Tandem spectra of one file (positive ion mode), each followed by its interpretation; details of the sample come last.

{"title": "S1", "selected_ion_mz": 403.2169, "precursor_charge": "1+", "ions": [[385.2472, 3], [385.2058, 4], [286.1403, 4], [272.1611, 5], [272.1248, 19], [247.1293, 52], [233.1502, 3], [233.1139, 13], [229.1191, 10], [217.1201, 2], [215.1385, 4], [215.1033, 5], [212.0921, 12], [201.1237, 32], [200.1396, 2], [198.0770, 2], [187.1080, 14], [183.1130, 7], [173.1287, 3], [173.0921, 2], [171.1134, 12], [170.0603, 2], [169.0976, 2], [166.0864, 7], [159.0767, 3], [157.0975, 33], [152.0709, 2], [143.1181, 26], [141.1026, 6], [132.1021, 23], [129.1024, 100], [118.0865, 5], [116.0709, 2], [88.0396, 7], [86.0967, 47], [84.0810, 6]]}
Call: Likely formula C17H30N4O7 ([M+H]+, ion C17H31N4O7+). Class: Polypeptides. RT 2.1 min.
Peak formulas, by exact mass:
  84.0810: C5H10N+
  86.0967: C5H12N+
  88.0396: C3H6NO2+
  118.0865: C5H12NO2+
  129.1024: C6H13N2O+
  132.1021: C6H14NO2+
  141.1026: C7H13N2O+
  143.1181: C7H15N2O+
  157.0975: C7H13N2O2+
  166.0864: C9H12NO2+
  171.1134: C8H15N2O2+
  183.1130: C9H15N2O2+
  187.1080: C8H15N2O3+
  201.1237: C9H17N2O3+
  212.0921: C10H14NO4+
  215.1033: C9H15N2O4+
  229.1191: C10H17N2O4+
  233.1139: C9H17N2O5+
  247.1293: C10H19N2O5+
  272.1248: C11H18N3O5+
  272.1611: C12H22N3O4+

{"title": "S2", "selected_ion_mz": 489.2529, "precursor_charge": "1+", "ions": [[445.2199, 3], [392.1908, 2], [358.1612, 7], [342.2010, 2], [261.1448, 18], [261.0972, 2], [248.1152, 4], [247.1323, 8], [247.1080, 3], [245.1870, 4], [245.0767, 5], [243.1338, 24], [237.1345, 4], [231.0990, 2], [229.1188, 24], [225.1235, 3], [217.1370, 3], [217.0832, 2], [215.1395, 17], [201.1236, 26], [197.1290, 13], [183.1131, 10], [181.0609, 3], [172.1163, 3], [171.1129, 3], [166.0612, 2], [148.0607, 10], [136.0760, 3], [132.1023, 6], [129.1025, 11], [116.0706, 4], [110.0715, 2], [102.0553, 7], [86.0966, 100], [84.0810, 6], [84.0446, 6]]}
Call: Likely formula C21H36N4O9 ([M+H]+, ion C21H37N4O9+). Class: Polypeptides. RT 2.2 min.
Peak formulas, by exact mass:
  84.0446: C4H6NO+
  84.0810: C5H10N+
  86.0966: C5H12N+
  102.0553: C4H8NO2+
  129.1025: C6H13N2O+
  132.1023: C6H14NO2+
  148.0607: C5H10NO4+
  183.1131: C9H15N2O2+
  197.1290: C10H17N2O2+
  201.1236: C9H17N2O3+
  215.1395: C10H19N2O3+
  229.1188: C10H17N2O4+
  243.1338: C11H19N2O4+
  245.0767: C9H13N2O6+
  245.1870: C12H25N2O3+
  247.1323: C15H19O3+
  261.1448: C11H21N2O5+
  358.1612: C15H24N3O7+

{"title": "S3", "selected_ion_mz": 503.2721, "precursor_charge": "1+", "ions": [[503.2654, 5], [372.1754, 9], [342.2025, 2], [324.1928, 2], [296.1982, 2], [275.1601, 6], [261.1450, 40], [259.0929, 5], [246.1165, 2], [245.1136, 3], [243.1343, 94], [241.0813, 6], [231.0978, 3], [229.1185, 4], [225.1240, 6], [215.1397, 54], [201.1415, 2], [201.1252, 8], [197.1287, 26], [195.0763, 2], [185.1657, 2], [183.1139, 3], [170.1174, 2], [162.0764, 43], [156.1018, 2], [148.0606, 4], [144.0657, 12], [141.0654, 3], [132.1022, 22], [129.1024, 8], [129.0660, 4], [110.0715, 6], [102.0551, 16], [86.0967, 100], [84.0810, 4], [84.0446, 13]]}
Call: Likely formula C22H38N4O9 ([M+H]+, ion C22H39N4O9+). Class: Polypeptides. RT 2.2 min.
Peak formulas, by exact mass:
  84.0446: C4H6NO+
  86.0967: C5H12N+
  102.0551: C4H8NO2+
  110.0715: C5H8N3+
  129.0660: C5H9N2O2+
  129.1024: C6H13N2O+
  132.1022: C6H14NO2+
  144.0657: C6H10NO3+
  148.0606: C5H10NO4+
  162.0764: C6H12NO4+
  197.1287: C10H17N2O2+
  215.1397: C10H19N2O3+
  225.1240: C11H17N2O3+
  241.0813: C10H13N2O5+
  243.1343: C11H19N2O4+
  259.0929: C10H15N2O6+
  261.1450: C11H21N2O5+
  275.1601: C12H23N2O5+
  372.1754: C16H26N3O7+

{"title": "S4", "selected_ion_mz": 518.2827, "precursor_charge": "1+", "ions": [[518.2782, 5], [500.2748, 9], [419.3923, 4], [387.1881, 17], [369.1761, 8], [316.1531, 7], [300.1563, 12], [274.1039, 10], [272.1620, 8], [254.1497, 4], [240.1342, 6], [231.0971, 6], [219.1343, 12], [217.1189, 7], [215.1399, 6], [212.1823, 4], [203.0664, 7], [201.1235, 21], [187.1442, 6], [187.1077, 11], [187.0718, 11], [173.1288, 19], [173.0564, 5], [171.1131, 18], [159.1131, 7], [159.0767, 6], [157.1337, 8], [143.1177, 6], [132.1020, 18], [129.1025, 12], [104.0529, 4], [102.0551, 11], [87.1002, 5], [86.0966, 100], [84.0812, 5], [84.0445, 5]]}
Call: Likely formula C22H39N5O9 ([M+H]+, ion C22H40N5O9+). Class: Polypeptides. RT 2.2 min.
Peak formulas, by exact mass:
  84.0445: C4H6NO+
  84.0812: C5H10N+
  86.0966: C5H12N+
  102.0551: C4H8NO2+
  129.1025: C6H13N2O+
  132.1020: C6H14NO2+
  143.1177: C7H15N2O+
  157.1337: C8H17N2O+
  159.0767: C6H11N2O3+
  159.1131: C7H15N2O2+
  171.1131: C8H15N2O2+
  173.0564: C6H9N2O4+
  173.1288: C8H17N2O2+
  187.0718: C7H11N2O4+
  187.1077: C8H15N2O3+
  187.1442: C9H19N2O2+
  201.1235: C9H17N2O3+
  203.0664: C7H11N2O5+
  215.1399: C10H19N2O3+
  217.1189: C9H17N2O4+
  219.1343: C9H19N2O4+
  231.0971: C9H15N2O5+
  240.1342: C11H18N3O3+
  254.1497: C12H20N3O3+
  272.1620: C12H22N3O4+
  274.1039: C10H16N3O6+
  300.1563: C13H22N3O5+
  369.1761: C16H25N4O6+
  387.1881: C16H27N4O7+
  500.2748: C22H38N5O8+
  518.2782: C22H40N5O9+ (precursor)
Ranked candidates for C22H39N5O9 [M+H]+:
  CC(C)CC(N)C(=O)NCC(=O)NC(CCC(=O)O)C(=O)NC(CO)C(=O)NC(CC(C)C)C(=O)O (13%)
  not listed (87%)

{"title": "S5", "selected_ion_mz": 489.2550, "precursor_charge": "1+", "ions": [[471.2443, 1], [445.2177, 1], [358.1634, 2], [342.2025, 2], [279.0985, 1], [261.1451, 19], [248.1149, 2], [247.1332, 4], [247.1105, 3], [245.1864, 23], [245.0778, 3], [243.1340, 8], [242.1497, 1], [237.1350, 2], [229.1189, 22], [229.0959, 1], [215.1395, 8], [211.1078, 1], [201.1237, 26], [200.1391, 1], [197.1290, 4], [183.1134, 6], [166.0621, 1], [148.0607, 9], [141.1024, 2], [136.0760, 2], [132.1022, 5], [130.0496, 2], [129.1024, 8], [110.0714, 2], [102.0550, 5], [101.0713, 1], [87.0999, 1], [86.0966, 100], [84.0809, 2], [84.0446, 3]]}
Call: Composition C21H37N4O9+; not identified further. Class: Polypeptides. RT 2.1 min.
Peak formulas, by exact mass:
  86.0966: C5H12N+
  102.0550: C4H8NO2+
  129.1024: C6H13N2O+
  132.1022: C6H14NO2+
  148.0607: C5H10NO4+
  183.1134: C9H15N2O2+
  197.1290: C10H17N2O2+
  201.1237: C9H17N2O3+
  215.1395: C10H19N2O3+
  229.1189: C10H17N2O4+
  243.1340: C11H19N2O4+
  245.1864: C12H25N2O3+
  247.1332: C15H19O3+
  261.1451: C11H21N2O5+

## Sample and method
Source: Bacillus subtilis
MS platform: Q Exactive
Dataset: Bacillus-Fungus interaction IV
